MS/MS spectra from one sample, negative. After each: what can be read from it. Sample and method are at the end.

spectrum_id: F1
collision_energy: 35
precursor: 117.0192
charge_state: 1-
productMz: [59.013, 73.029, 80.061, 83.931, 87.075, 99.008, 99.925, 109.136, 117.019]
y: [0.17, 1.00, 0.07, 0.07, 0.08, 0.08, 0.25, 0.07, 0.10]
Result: The ion is C4H5O4-. It comes off at 4.7 min.

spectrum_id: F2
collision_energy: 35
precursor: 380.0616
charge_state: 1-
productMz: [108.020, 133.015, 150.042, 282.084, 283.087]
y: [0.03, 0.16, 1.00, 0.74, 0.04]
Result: Best formula C10H16N5O9P as [M-H]-; not identified further. It comes off at 4.6 min.

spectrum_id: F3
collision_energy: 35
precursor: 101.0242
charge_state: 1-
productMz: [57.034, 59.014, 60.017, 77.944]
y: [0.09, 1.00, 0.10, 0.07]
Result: The ion is C4H5O3-. Possibly formed in the source. It comes off at 4.7 min.

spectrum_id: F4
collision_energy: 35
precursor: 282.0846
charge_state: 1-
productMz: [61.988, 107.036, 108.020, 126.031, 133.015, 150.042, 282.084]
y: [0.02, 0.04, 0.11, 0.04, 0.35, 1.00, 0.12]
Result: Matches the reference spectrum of Guanosine. Formula C10H13N5O5, ion [M-H]-, structure Nc1nc(=O)c2ncn(C3OC(CO)C(O)C3O)c2[nH]1. No standard was run, so an isomer is possible. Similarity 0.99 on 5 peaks. Possibly an in-source product of F2. It comes off at 4.6 min.

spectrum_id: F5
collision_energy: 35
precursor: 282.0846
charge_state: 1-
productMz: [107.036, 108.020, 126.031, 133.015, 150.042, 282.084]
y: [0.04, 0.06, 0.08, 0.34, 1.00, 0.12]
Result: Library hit: Guanosine; C10H13N5O5; [M-H]-; Nc1nc(=O)c2ncn(C3OC(CO)C(O)C3O)c2[nH]1. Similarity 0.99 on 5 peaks. Co-elutes with F2, which gives this ion as a fragment: possibly formed in the source. It comes off at 4.7 min.

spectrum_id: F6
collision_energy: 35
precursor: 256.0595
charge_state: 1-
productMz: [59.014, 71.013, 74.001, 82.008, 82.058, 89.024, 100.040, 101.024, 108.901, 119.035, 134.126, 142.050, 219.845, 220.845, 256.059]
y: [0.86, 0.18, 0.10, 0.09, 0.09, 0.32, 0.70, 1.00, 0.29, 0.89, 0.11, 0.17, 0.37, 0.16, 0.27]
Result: Ion C8H15ClNO6-, likely [M+Cl]- of C8H15NO6; structure open. It comes off at 4.6 min.
Possible structures for C8H15NO6 [M+Cl]- (probability): N-acetylglucosamine, CC(=O)NC1C(O)OC(CO)C(O)C1O 0.30 | N-Acetyl-D-Mannosamine, CC(=O)NC(C=O)C(O)C(O)C(O)CO 0.09 | not listed 0.61

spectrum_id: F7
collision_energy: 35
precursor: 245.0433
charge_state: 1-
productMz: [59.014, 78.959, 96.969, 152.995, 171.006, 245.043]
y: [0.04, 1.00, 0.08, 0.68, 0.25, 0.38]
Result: The ion is C6H14O8P-. It comes off at 4.6 min.

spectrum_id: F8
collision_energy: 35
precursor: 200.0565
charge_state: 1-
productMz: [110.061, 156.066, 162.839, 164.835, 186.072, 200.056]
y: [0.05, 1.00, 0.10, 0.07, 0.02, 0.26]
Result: Ion C8H10NO5-, likely [M-H]- of C8H11NO5; structure open. It comes off at 4.6 min.

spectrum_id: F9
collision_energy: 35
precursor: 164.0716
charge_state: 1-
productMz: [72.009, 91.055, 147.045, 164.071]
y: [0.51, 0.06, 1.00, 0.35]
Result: Phenylalanine, NC(Cc1ccccc1)C(=O)O; C9H11NO2, [M-H]-. No standard was run. It comes off at 4.6 min.
Possible structures for C9H11NO2 [M-H]- (probability): Phenylalanine, NC(Cc1ccccc1)C(=O)O 0.97 | not listed 0.03

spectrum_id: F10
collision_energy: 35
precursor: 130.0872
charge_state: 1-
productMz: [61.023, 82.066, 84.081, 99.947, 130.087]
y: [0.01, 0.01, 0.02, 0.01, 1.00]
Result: The ion is C6H12NO2-. It comes off at 4.6 min.

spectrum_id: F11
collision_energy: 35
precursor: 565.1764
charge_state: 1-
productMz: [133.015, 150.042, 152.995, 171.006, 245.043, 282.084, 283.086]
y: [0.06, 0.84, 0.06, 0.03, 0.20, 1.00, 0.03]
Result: The ion is C20H25N10O10-. It comes off at 4.7 min.

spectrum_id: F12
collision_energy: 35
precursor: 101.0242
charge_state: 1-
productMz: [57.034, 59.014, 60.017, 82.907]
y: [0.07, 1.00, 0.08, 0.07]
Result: The ion is C4H5O3-. It comes off at 4.6 min.

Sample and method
Source: Vibrio cholerae
Instrument: Thermo Fusion Orbitrap
This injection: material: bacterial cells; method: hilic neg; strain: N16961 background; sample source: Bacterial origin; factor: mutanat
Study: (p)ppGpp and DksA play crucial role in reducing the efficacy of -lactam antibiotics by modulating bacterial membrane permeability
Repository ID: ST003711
